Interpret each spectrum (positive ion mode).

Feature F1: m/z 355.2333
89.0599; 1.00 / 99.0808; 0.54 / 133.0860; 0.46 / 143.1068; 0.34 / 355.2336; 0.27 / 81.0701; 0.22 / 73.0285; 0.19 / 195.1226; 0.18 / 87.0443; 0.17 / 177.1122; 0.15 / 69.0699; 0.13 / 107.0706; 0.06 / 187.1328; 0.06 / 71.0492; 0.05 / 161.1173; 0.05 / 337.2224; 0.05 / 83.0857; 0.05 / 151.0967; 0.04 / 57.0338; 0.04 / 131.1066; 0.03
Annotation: Ion C16H35O8+, likely [M+H]+ of C16H34O8; structure open. Class: Organooxygen compounds. Estimated probability 0.97. Retention 3.6 min.
Fragment ions: m/z 69.0699 C5H9+; m/z 71.0492 C4H7O+; m/z 73.0285 C3H5O2+; m/z 81.0701 C6H9+; m/z 83.0857 C6H11+; m/z 87.0443 C4H7O2+; m/z 89.0599 C4H9O2+; m/z 99.0808 C6H11O+; m/z 107.0706 C4H11O3+; m/z 133.0860 C6H13O3+; m/z 143.1068 C8H15O2+; m/z 161.1173 C8H17O3+; m/z 177.1122 C8H17O4+; m/z 187.1328 C10H19O3+; m/z 195.1226 C8H19O5+; m/z 337.2224 C16H33O7+; m/z 355.2336 C16H35O8+ (precursor)
Chance of each structure for C16H34O8 [M+H]+: CCC(CO)(COCCOCCO)COCCOCCOCCO (in silico) (0.15); something else (0.85)

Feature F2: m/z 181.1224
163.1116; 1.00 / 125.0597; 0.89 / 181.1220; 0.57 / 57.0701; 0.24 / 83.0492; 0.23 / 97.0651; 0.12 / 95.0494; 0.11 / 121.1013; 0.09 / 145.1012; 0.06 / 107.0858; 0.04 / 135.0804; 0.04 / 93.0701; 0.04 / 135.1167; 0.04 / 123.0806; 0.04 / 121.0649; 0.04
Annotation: Ion C11H17O2+, likely [M+H]+ of C11H16O2; structure open. Estimated probability 0.95. Retention 3.6 min.
Fragment ions: m/z 57.0701 C4H9+; m/z 83.0492 C5H7O+; m/z 93.0701 C7H9+; m/z 95.0494 C6H7O+; m/z 97.0651 C6H9O+; m/z 107.0858 C8H11+; m/z 121.1013 C9H13+; m/z 125.0597 C7H9O2+; m/z 135.0804 C9H11O+; m/z 135.1167 C10H15+; m/z 145.1012 C11H13+; m/z 163.1116 C11H15O+; m/z 181.1220 C11H17O2+ (precursor)
Chance of each structure for C11H16O2 [M+H]+: 3-methyl-1-(7-oxabicyclo[2.2.1]heptan-2-yl)but-2-en-1-one, CC(C)=CC(=O)C1CC2CCC1O2 (0.10); 2,2-dimethyl-5,6,7,8-tetrahydro-3H-chromen-4-one, CC1(C)CC(=O)C2=C(CCCC2)O1 (0.06); CC(C)=CC(=O)CC1CCCC1=O (in silico) (0.03); something else (0.81)

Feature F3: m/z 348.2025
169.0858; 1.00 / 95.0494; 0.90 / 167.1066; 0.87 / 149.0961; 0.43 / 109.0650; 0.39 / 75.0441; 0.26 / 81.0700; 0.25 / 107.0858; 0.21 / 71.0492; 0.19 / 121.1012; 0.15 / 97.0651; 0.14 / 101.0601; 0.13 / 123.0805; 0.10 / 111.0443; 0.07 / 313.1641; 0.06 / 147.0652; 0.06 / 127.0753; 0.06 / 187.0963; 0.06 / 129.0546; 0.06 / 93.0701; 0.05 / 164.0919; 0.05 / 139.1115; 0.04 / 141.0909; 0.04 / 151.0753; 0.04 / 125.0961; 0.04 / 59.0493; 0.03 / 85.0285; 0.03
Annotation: Ion C16H30NO7+, likely [M+NH4]+ of C16H26O7; structure open. Estimated probability 0.99. Retention 3.5 min.
Fragment ions: m/z 71.0492 C4H7O+; m/z 75.0441 C3H7O2+; m/z 81.0700 C6H9+; m/z 93.0701 C7H9+; m/z 95.0494 C6H7O+; m/z 97.0651 C6H9O+; m/z 101.0601 C5H9O2+; m/z 107.0858 C8H11+; m/z 109.0650 C7H9O+; m/z 111.0443 C6H7O2+; m/z 121.1012 C9H13+; m/z 123.0805 C8H11O+; m/z 127.0753 C7H11O2+; m/z 129.0546 C6H9O3+; m/z 147.0652 C6H11O4+; m/z 149.0961 C10H13O+; m/z 164.0919 C6H14NO4+; m/z 167.1066 C10H15O2+; m/z 169.0858 C9H13O3+; m/z 187.0963 C9H15O4+; m/z 313.1641 C16H25O6+

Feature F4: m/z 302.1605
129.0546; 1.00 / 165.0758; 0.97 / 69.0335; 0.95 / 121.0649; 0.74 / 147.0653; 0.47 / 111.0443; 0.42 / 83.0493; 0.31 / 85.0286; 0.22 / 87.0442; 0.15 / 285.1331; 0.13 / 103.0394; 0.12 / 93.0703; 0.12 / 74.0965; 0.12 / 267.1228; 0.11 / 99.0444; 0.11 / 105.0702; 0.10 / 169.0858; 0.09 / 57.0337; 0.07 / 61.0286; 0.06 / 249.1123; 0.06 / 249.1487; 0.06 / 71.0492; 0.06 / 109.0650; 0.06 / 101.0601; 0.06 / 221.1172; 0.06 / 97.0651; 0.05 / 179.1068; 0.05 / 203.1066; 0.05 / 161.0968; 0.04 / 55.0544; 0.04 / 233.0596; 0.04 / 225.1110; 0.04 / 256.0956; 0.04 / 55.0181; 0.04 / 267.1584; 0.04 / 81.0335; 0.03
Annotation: Ion formula C14H24NO6+; adduct and structure open. Estimated probability 0.99. Retention 3.6 min.
Fragment ions: m/z 55.0544 C4H7+; m/z 57.0337 C3H5O+; m/z 61.0286 C2H5O2+; m/z 69.0335 C4H5O+; m/z 71.0492 C4H7O+; m/z 83.0493 C5H7O+; m/z 85.0286 C4H5O2+; m/z 87.0442 C4H7O2+; m/z 93.0703 C7H9+; m/z 97.0651 C6H9O+; m/z 99.0444 C5H7O2+; m/z 101.0601 C5H9O2+; m/z 103.0394 C4H7O3+; m/z 105.0702 C8H9+; m/z 109.0650 C7H9O+; m/z 111.0443 C6H7O2+; m/z 121.0649 C8H9O+; m/z 129.0546 C6H9O3+; m/z 147.0653 C6H11O4+; m/z 161.0968 C11H13O+; m/z 165.0758 C6H13O5+; m/z 169.0858 C9H13O3+; m/z 179.1068 C11H15O2+; m/z 203.1066 C13H15O2+; m/z 221.1172 C13H17O3+; m/z 249.1123 C14H17O4+; m/z 267.1228 C14H19O5+; m/z 285.1331 C14H21O6+

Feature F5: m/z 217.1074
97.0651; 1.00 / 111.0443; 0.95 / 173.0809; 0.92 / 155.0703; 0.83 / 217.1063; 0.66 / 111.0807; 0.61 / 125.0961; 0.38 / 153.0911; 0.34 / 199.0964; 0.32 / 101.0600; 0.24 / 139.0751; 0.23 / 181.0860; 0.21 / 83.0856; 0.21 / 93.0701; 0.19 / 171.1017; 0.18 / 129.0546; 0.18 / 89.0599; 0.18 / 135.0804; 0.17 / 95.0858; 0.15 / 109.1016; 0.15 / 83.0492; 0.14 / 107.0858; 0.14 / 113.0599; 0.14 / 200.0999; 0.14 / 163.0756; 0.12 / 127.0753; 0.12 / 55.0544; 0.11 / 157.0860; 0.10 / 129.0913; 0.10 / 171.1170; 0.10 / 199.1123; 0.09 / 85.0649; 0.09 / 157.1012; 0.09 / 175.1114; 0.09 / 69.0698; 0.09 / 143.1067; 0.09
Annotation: Ion formula C10H17O5+; adduct and structure open. Estimated probability 0.98. Retention 3.4 min.
Fragment ions: m/z 55.0544 C4H7+; m/z 69.0698 C5H9+; m/z 83.0492 C5H7O+; m/z 83.0856 C6H11+; m/z 85.0649 C5H9O+; m/z 89.0599 C4H9O2+; m/z 93.0701 C7H9+; m/z 95.0858 C7H11+; m/z 97.0651 C6H9O+; m/z 101.0600 C5H9O2+; m/z 107.0858 C8H11+; m/z 109.1016 C8H13+; m/z 111.0443 C6H7O2+; m/z 111.0807 C7H11O+; m/z 113.0599 C6H9O2+; m/z 125.0961 C8H13O+; m/z 127.0753 C7H11O2+; m/z 129.0546 C6H9O3+; m/z 129.0913 C7H13O2+; m/z 135.0804 C9H11O+; m/z 139.0751 C8H11O2+; m/z 143.1067 C8H15O2+; m/z 153.0911 C9H13O2+; m/z 155.0703 C8H11O3+; m/z 157.0860 C8H13O3+; m/z 163.0756 C10H11O2+; m/z 171.1017 C9H15O3+; m/z 173.0809 C8H13O4+; m/z 181.0860 C10H13O3+; m/z 199.0964 C10H15O4+; m/z 217.1063 C10H17O5+ (precursor)

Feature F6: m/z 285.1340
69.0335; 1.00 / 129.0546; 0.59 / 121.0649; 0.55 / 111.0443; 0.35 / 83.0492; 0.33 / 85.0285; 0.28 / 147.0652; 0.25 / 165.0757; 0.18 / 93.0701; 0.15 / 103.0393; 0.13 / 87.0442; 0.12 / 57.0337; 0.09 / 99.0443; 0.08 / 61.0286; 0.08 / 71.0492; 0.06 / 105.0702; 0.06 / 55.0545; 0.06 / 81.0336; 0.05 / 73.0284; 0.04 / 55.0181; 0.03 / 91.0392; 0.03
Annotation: Ion C14H21O6+, likely [M+H]+ of C14H20O6; structure open. Estimated probability 0.99. Retention 3.6 min.
Fragment ions: m/z 55.0545 C4H7+; m/z 57.0337 C3H5O+; m/z 61.0286 C2H5O2+; m/z 69.0335 C4H5O+; m/z 71.0492 C4H7O+; m/z 81.0336 C5H5O+; m/z 83.0492 C5H7O+; m/z 85.0285 C4H5O2+; m/z 87.0442 C4H7O2+; m/z 93.0701 C7H9+; m/z 99.0443 C5H7O2+; m/z 103.0393 C4H7O3+; m/z 105.0702 C8H9+; m/z 111.0443 C6H7O2+; m/z 121.0649 C8H9O+; m/z 129.0546 C6H9O3+; m/z 147.0652 C6H11O4+; m/z 165.0757 C6H13O5+
Chance of each structure for C14H20O6 [M+H]+: Cc1ccc(C2OCC(O)C(C(O)C(O)CO)O2)cc1 (0.11); Cc1ccc(C2OC(CO)C(O)C(C(O)CO)O2)cc1 (0.09); OCC(O)C1OCc2ccccc2COC1C(O)CO (0.06); something else (0.74)

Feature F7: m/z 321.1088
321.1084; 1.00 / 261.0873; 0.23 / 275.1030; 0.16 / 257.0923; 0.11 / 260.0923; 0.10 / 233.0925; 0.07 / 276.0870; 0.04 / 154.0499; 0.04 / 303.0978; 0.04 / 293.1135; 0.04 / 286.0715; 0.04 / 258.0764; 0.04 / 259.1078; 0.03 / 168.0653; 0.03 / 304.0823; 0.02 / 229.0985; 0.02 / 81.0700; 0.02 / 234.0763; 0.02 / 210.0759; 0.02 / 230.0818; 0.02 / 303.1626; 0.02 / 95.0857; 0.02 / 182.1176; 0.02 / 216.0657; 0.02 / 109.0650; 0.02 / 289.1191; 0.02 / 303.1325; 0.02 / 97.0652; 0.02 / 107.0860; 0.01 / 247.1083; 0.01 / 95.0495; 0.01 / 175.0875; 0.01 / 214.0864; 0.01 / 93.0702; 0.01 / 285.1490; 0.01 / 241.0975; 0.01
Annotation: Ion formula C15H17N2O6+; adduct and structure open. Estimated probability 1.00. Retention 3.5 min.
Fragment ions: m/z 81.0700 C6H9+; m/z 93.0702 C7H9+; m/z 95.0495 C6H7O+; m/z 95.0857 C7H11+; m/z 97.0652 C6H9O+; m/z 107.0860 C8H11+; m/z 109.0650 C7H9O+; m/z 154.0499 C7H8NO3+; m/z 168.0653 C8H10NO3+; m/z 175.0875 C10H11N2O+; m/z 210.0759 C10H12NO4+; m/z 214.0864 C13H12NO2+; m/z 216.0657 C12H10NO3+; m/z 230.0818 C13H12NO3+; m/z 233.0925 C12H13N2O3+; m/z 234.0763 C12H12NO4+; m/z 241.0975 C14H13N2O2+; m/z 247.1083 C13H15N2O3+; m/z 257.0923 C14H13N2O3+; m/z 258.0764 C14H12NO4+; m/z 259.1078 C14H15N2O3+; m/z 260.0923 C14H14NO4+; m/z 261.0873 C13H13N2O4+; m/z 275.1030 C14H15N2O4+; m/z 276.0870 C14H14NO5+; m/z 286.0715 C15H12NO5+; m/z 293.1135 C14H17N2O5+; m/z 303.0978 C15H15N2O5+; m/z 304.0823 C15H14NO6+; m/z 321.1084 C15H17N2O6+ (precursor)

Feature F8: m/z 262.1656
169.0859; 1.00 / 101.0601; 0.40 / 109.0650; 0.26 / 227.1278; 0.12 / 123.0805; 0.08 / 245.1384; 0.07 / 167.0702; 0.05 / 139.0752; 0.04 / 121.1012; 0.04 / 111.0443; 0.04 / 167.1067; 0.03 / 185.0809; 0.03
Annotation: Ion C12H24NO5+, likely [M+NH4]+ of C12H20O5; structure open. Estimated probability 0.96. Retention 3.4 min.
Fragment ions: m/z 101.0601 C5H9O2+; m/z 109.0650 C7H9O+; m/z 123.0805 C8H11O+; m/z 139.0752 C8H11O2+; m/z 167.0702 C9H11O3+; m/z 169.0859 C9H13O3+; m/z 227.1278 C12H19O4+; m/z 245.1384 C12H21O5+

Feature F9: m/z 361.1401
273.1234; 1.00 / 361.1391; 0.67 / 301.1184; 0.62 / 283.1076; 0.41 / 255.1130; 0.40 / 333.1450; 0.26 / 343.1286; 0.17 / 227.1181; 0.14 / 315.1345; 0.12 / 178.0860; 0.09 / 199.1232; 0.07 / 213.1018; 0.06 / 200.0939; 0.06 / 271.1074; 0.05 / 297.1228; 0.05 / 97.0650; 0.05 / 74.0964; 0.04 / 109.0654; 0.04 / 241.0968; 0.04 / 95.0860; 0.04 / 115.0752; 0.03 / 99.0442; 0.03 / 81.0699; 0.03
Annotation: Ion C18H21N2O6+, likely [M+H]+ of C18H20N2O6; structure open. Estimated probability 0.95. Retention 3.5 min.
Fragment ions: m/z 74.0964 C4H12N+; m/z 97.0650 C6H9O+; m/z 178.0860 C10H12NO2+; m/z 199.1232 C13H15N2+; m/z 213.1018 C13H13N2O+; m/z 227.1181 C14H15N2O+; m/z 255.1130 C15H15N2O2+; m/z 271.1074 C15H15N2O3+; m/z 273.1234 C15H17N2O3+; m/z 283.1076 C16H15N2O3+; m/z 297.1228 C17H17N2O3+; m/z 301.1184 C16H17N2O4+; m/z 315.1345 C17H19N2O4+; m/z 333.1450 C17H21N2O5+; m/z 343.1286 C18H19N2O5+; m/z 361.1391 C18H21N2O6+ (precursor)
Chance of each structure for C18H20N2O6 [M+H]+: CC1=C(CCC(=O)O)C(=Cc2[nH]c(C=O)c(C)c2CCC(=O)O)NC1=O (in silico) (0.09); Cc1c(-c2[nH]c(C=O)c(CCC(=O)O)c2C)[nH]c(C=O)c1CCC(=O)O (in silico) (0.03); Cc1c(C=O)[nH]c(-c2[nH]c(C=O)c(C)c2CCC(=O)O)c1CCC(=O)O (in silico) (0.03); something else (0.85)

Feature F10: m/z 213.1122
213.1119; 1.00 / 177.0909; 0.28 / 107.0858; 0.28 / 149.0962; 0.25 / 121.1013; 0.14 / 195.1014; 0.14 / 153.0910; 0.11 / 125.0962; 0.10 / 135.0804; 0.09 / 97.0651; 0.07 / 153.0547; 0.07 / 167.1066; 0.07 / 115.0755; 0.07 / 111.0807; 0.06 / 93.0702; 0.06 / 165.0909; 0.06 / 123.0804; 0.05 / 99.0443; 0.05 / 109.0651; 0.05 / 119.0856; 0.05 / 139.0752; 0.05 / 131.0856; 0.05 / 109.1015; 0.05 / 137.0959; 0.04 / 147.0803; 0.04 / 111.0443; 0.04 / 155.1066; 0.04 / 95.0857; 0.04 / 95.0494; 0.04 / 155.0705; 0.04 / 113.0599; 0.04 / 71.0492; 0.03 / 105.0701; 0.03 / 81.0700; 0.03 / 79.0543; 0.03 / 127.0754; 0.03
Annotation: Ion formula C11H17O4+; adduct and structure open. Estimated probability 0.97. Retention 3.4 min.
Fragment ions: m/z 71.0492 C4H7O+; m/z 79.0543 C6H7+; m/z 81.0700 C6H9+; m/z 93.0702 C7H9+; m/z 95.0494 C6H7O+; m/z 95.0857 C7H11+; m/z 97.0651 C6H9O+; m/z 99.0443 C5H7O2+; m/z 105.0701 C8H9+; m/z 107.0858 C8H11+; m/z 109.0651 C7H9O+; m/z 109.1015 C8H13+; m/z 111.0443 C6H7O2+; m/z 111.0807 C7H11O+; m/z 113.0599 C6H9O2+; m/z 115.0755 C6H11O2+; m/z 119.0856 C9H11+; m/z 121.1013 C9H13+; m/z 123.0804 C8H11O+; m/z 125.0962 C8H13O+; m/z 127.0754 C7H11O2+; m/z 131.0856 C10H11+; m/z 135.0804 C9H11O+; m/z 137.0959 C9H13O+; m/z 139.0752 C8H11O2+; m/z 147.0803 C10H11O+; m/z 149.0962 C10H13O+; m/z 153.0547 C8H9O3+; m/z 153.0910 C9H13O2+; m/z 155.0705 C8H11O3+; m/z 155.1066 C9H15O2+; m/z 165.0909 C10H13O2+; m/z 167.1066 C10H15O2+; m/z 177.0909 C11H13O2+; m/z 195.1014 C11H15O3+; m/z 213.1119 C11H17O4+ (precursor)

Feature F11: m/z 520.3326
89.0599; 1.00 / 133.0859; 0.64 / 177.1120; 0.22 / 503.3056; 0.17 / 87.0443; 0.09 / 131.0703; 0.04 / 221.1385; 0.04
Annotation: Level 2: undecaethylene glycol | C22H46O12 | [M+NH4]+ | OCCOCCOCCOCCOCCOCCOCCOCCOCCOCCOCCO. Retention 3.5 min.
Fragment ions: m/z 87.0443 C4H7O2+; m/z 89.0599 C4H9O2+ from *CCOCCO; m/z 131.0703 C6H11O3+; m/z 133.0859 C6H13O3+ from *CCOCCOCCO; m/z 177.1120 C8H17O4+ from *CCOCCOCCOCCO; m/z 221.1385 C10H21O5+ from *CCOCCOCCOCCOCCO; m/z 503.3056 C22H47O12+

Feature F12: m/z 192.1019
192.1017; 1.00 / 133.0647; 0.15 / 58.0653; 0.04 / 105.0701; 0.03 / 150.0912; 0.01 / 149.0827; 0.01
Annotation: Ion formula C11H14NO2+; adduct and structure open. Estimated probability 0.99. Retention 3.6 min.
Fragment ions: m/z 58.0653 C3H8N+; m/z 105.0701 C8H9+; m/z 133.0647 C9H9O+; m/z 150.0912 C9H12NO+; m/z 192.1017 C11H14NO2+ (precursor)

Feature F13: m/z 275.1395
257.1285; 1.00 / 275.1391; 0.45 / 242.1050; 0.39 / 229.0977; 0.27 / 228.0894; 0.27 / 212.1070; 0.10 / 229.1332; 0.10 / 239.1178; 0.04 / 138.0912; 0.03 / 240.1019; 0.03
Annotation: Ion C15H19N2O3+, likely [M+H]+ of C15H18N2O3; structure open. Estimated probability 0.93. Retention 3.5 min.
Fragment ions: m/z 212.1070 C14H14NO+; m/z 228.0894 C13H12N2O2+•; m/z 229.0977 C13H13N2O2+; m/z 229.1332 C14H17N2O+; m/z 242.1050 C14H14N2O2+•; m/z 257.1285 C15H17N2O2+; m/z 275.1391 C15H19N2O3+ (precursor)

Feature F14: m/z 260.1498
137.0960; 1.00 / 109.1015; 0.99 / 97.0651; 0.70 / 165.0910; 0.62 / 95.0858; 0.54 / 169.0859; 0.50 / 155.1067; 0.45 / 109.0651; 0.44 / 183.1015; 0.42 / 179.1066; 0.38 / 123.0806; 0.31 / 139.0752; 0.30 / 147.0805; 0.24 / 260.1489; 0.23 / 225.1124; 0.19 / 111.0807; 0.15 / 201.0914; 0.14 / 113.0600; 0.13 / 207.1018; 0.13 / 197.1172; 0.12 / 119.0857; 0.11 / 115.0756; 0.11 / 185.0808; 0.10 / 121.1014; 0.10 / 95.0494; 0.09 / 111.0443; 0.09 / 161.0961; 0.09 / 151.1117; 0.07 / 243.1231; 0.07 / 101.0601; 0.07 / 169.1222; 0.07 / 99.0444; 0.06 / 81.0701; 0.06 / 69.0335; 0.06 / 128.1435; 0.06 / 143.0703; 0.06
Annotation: Ion formula C12H22NO5+; adduct and structure open. Estimated probability 1.00. Retention 3.5 min.
Fragment ions: m/z 69.0335 C4H5O+; m/z 81.0701 C6H9+; m/z 95.0494 C6H7O+; m/z 95.0858 C7H11+; m/z 97.0651 C6H9O+; m/z 99.0444 C5H7O2+; m/z 101.0601 C5H9O2+; m/z 109.0651 C7H9O+; m/z 109.1015 C8H13+; m/z 111.0443 C6H7O2+; m/z 111.0807 C7H11O+; m/z 113.0600 C6H9O2+; m/z 115.0756 C6H11O2+; m/z 119.0857 C9H11+; m/z 121.1014 C9H13+; m/z 123.0806 C8H11O+; m/z 137.0960 C9H13O+; m/z 139.0752 C8H11O2+; m/z 143.0703 C7H11O3+; m/z 147.0805 C10H11O+; m/z 151.1117 C10H15O+; m/z 155.1067 C9H15O2+; m/z 161.0961 C11H13O+; m/z 165.0910 C10H13O2+; m/z 169.0859 C9H13O3+; m/z 169.1222 C10H17O2+; m/z 179.1066 C11H15O2+; m/z 183.1015 C10H15O3+; m/z 185.0808 C9H13O4+; m/z 197.1172 C11H17O3+; m/z 207.1018 C12H15O3+; m/z 225.1124 C12H17O4+; m/z 243.1231 C12H19O5+; m/z 260.1489 C12H22NO5+ (precursor)

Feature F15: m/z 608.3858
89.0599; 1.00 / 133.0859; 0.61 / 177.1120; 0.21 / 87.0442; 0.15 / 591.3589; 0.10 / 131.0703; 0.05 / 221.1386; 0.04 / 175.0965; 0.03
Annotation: Tentative: HO-PEG13-OH (C26H54O14, [M+NH4]+), OCCOCCOCCOCCOCCOCCOCCOCCOCCOCCOCCOCCOCCO, or a close isomer. Retention 3.6 min.
Fragment ions: m/z 87.0442 C4H7O2+; m/z 89.0599 C4H9O2+; m/z 133.0859 C6H13O3+; m/z 177.1120 C8H17O4+; m/z 221.1386 C10H21O5+

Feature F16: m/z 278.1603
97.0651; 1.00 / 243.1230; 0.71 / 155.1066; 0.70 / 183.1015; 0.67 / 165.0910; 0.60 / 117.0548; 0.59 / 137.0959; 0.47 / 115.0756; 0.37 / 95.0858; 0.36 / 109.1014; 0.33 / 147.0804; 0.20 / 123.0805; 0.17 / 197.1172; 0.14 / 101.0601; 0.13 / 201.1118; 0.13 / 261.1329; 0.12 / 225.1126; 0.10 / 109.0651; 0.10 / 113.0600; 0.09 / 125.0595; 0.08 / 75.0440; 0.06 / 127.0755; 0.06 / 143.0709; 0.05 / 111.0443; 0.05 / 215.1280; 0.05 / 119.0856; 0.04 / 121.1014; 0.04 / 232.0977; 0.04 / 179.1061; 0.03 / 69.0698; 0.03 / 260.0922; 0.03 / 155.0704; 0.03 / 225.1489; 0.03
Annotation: Ion C12H24NO6+, likely [M+NH4]+ of C12H20O6; structure open. Estimated probability 0.99. Retention 3.4 min.
Fragment ions: m/z 75.0440 C3H7O2+; m/z 95.0858 C7H11+; m/z 97.0651 C6H9O+; m/z 101.0601 C5H9O2+; m/z 109.0651 C7H9O+; m/z 109.1014 C8H13+; m/z 111.0443 C6H7O2+; m/z 113.0600 C6H9O2+; m/z 115.0756 C6H11O2+; m/z 117.0548 C5H9O3+; m/z 119.0856 C9H11+; m/z 123.0805 C8H11O+; m/z 125.0595 C7H9O2+; m/z 127.0755 C7H11O2+; m/z 137.0959 C9H13O+; m/z 143.0709 C7H11O3+; m/z 147.0804 C10H11O+; m/z 155.1066 C9H15O2+; m/z 165.0910 C10H13O2+; m/z 183.1015 C10H15O3+; m/z 197.1172 C11H17O3+; m/z 201.1118 C10H17O4+; m/z 215.1280 C11H19O4+; m/z 225.1126 C12H17O4+; m/z 243.1230 C12H19O5+; m/z 261.1329 C12H21O6+

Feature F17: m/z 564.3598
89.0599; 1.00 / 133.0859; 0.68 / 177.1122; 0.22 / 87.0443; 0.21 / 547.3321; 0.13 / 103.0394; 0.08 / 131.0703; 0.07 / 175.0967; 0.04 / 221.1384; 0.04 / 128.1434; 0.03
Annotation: [M+NH4]+ of C24H50O13. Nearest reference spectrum dodecaethylene glycol, OCCOCCOCCOCCOCCOCCOCCOCCOCCOCCOCCOCCO; the fit is partial, so an isomer is as likely. Retention 3.6 min.
Fragment ions: m/z 87.0443 C4H7O2+; m/z 89.0599 C4H9O2+; m/z 131.0703 C6H11O3+; m/z 133.0859 C6H13O3+; m/z 175.0967 C8H15O4+; m/z 177.1122 C8H17O4+; m/z 221.1384 C10H21O5+; m/z 547.3321 C24H51O13+

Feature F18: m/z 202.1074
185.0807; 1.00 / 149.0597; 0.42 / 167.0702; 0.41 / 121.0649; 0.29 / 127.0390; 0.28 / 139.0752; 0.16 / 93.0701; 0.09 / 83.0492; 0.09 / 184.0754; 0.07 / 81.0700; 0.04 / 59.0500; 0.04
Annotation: Ion C9H16NO4+, likely [M+NH4]+ of C9H12O4; structure open. Estimated probability 0.95. Retention 3.4 min.
Fragment ions: m/z 59.0500 C3H7O+; m/z 81.0700 C6H9+; m/z 83.0492 C5H7O+; m/z 93.0701 C7H9+; m/z 121.0649 C8H9O+; m/z 127.0390 C6H7O3+; m/z 139.0752 C8H11O2+; m/z 149.0597 C9H9O2+; m/z 167.0702 C9H11O3+; m/z 185.0807 C9H13O4+

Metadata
Organism listed for the study: Cyanobacteria
Instrument: Q Exactive
Preparation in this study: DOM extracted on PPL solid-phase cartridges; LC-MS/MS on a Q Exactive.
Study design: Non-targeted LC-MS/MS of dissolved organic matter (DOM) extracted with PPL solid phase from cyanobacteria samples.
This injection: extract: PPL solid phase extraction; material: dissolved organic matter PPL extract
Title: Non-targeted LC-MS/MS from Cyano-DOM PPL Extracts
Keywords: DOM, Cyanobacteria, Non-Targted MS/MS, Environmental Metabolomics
